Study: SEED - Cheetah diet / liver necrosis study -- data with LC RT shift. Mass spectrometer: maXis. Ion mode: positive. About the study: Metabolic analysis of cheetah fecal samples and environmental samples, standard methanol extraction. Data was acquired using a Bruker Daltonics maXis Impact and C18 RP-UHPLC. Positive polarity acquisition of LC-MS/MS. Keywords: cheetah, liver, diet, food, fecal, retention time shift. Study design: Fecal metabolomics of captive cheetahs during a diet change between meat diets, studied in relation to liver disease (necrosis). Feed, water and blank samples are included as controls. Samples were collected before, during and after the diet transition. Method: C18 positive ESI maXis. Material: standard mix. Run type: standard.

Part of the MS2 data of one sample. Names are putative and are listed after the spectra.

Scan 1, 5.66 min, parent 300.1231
184.1119 / 0.06 [C13H14N+ (C4H4O4 lost)],
212.1069 / 0.14 [C14H14NO+ (C3H4O3 lost)],
268.0966 / 1.00 [C16H14NO3+ (CH4O lost)],
269.1007 / 0.16
Scan 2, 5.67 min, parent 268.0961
184.0642 / 0.03,
184.1125 / 0.76 [C13H14N+ (C3O3 lost)],
185.1152 / 0.17,
201.0468 / 0.03,
212.1065 / 0.62 [C14H14NO+ (C2O2 lost)],
213.1090 / 0.05,
240.1036 / 0.03,
268.0964 / 1.00 [precursor]
Scan 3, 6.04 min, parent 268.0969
184.1124 / 0.65 [C13H14N+ (C3O3 lost)],
185.1155 / 0.11,
196.1128 / 0.03 [C14H14N+ (C2O3 lost)],
212.1072 / 0.56 [C14H14NO+ (C2O2 lost)],
213.1104 / 0.09,
268.0968 / 1.00 [precursor]
Scan 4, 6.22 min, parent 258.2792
158.9720 / 0.08,
176.9804 / 0.05,
240.2691 / 0.19 [C16H34N+ (H2O lost)],
258.2804 / 1.00 [precursor]
Scan 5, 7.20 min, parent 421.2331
141.0897 / 0.04,
146.9817 / 0.59 [C2H5NaO4P+],
203.0448 / 0.08 [C6H13NaO4P+],
221.0550 / 0.38 [C6H15NaO5P+],
321.1434 / 0.74 [C12H27NaO6P+ (C6H12O lost)],
322.1467 / 0.10,
421.2326 / 1.00 [precursor]
Scan 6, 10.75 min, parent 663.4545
383.1394 / 0.08 [C22H24O4P+],
439.2035 / 0.31 [C26H32O4P+],
440.2059 / 0.09,
495.2664 / 1.00 [C30H40O4P+ (C12H24 lost)],
496.2708 / 0.30,
551.3279 / 0.67 [C34H48O4P+ (C8H16 lost)],
552.3320 / 0.29,
607.3903 / 0.39 [C38H56O4P+ (C4H8 lost)],
608.3921 / 0.14,
663.4539 / 0.11 [precursor]
Scan 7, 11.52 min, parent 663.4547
383.1422 / 0.10 [C22H24O4P+],
439.2035 / 0.38 [C26H32O4P+],
440.2045 / 0.08,
495.2665 / 1.00 [C30H40O4P+ (C12H24 lost)],
496.2708 / 0.30,
551.3289 / 0.72 [C34H48O4P+ (C8H16 lost)],
552.3324 / 0.25,
607.3913 / 0.42 [C38H56O4P+ (C4H8 lost)],
608.3969 / 0.16,
663.4575 / 0.11 [precursor]
Scan 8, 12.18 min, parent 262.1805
133.0649 / 0.11 [C9H9O+ (C7H15NO lost)],
147.0808 / 0.12 [C10H11O+ (C6H13NO lost)],
161.0964 / 0.26 [C11H13O+ (C5H11NO lost)],
165.0913 / 0.09 [C10H13O2+ (C6H11N lost)],
179.1033 / 0.11,
189.0916 / 0.25 [C12H13O2+ (C4H11N lost)],
206.1191 / 0.08,
220.1709 / 0.07,
245.1528 / 0.17 [C16H21O2+ (NH3 lost)],
262.1809 / 1.00 [precursor]
Scan 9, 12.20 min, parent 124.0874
64.9281 / 0.04,
66.0353 / 0.03,
79.0558 / 0.03,
83.0606 / 0.36 [C4H7N2+ (C2H3N lost)],
94.0658 / 0.04,
106.0657 / 0.09,
107.0608 / 0.15 [C6H7N2+ (NH3 lost)],
121.0876 / 0.07,
122.0963 / 0.12,
124.0875 / 1.00 [precursor]

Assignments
1 (300.1231): Likely formula C17H17NO4 ([M+H]+, ion C17H18NO4+). Class: Coumarins and derivatives.
Candidates for C17H17NO4 [M+H]+, with the chance of each: COC(=O)c1cc2cc3c4c(c2oc1=O)CCCN4CCC3 (in silico) (0.20) | other (0.80)
2 (268.0961): Composition C16H14NO3+; not identified further. Class: Coumarins and derivatives.
Candidates for C16H15NO4 [M+H-H2O]+, with the chance of each: Coumarin 343, O=C(O)c1cc2cc3c4c(c2oc1=O)CCCN4CCC3 (0.30) | other (0.70)
3 (268.0969): Composition C16H14NO3+; not identified further. Class: Coumarins and derivatives. Possibly formed in the source.
4 (258.2792): Composition C16H36NO+; not identified further.
Candidates for C16H35NO [M+H]+, with the chance of each: 16-aminohexadecan-1-ol, NCCCCCCCCCCCCCCCCO (0.22) | 1-aminohexadecan-2-ol, CCCCCCCCCCCCCCC(O)CN (0.04) | other (0.74)
5 (421.2331): Likely formula C18H39O7P ([M+Na]+, ion C18H39NaO7P+). Class: Organic phosphoric acids and derivatives. (p = 0.99).
Candidates for C18H39O7P [M+Na]+, with the chance of each: Tri(butoxyethyl)phosphate, CCCCOCCOP(=O)(OCCOCCCC)OCCOCCCC (0.17) | other (0.83)
6 (663.4545): [M+H]+, C42H63O4P, O(c1ccc(C(C)(C)C)cc1C(C)(C)C)P(=O)(Oc1ccc(C(C)(C)C)cc1C(C)(C)C)Oc1ccc(C(C)(C)C)cc1C(C)(C)C, Tris(2,4-di-tert-butylphenyl)phosphate [level 2] Stereochemistry is not determined. Class: Organic phosphoric acids and derivatives.
7 (663.4547): Tris(2,4-di-tert-butylphenyl)phosphate, C42H63O4P, [M+H]+, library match (level 2). SMILES CC(C)(C)c1ccc(OP(=O)(Oc2ccc(C(C)(C)C)cc2C(C)(C)C)Oc2ccc(C(C)(C)C)cc2C(C)(C)C)c(C(C)(C)C)c1. (Organic acids and derivatives > Organic phosphoric acids and derivatives)
8 (262.1805): Composition C16H24NO2+; not identified further.
9 (124.0874): Composition C6H10N3+; not identified further. Class: Diazines. (p = 1.00)
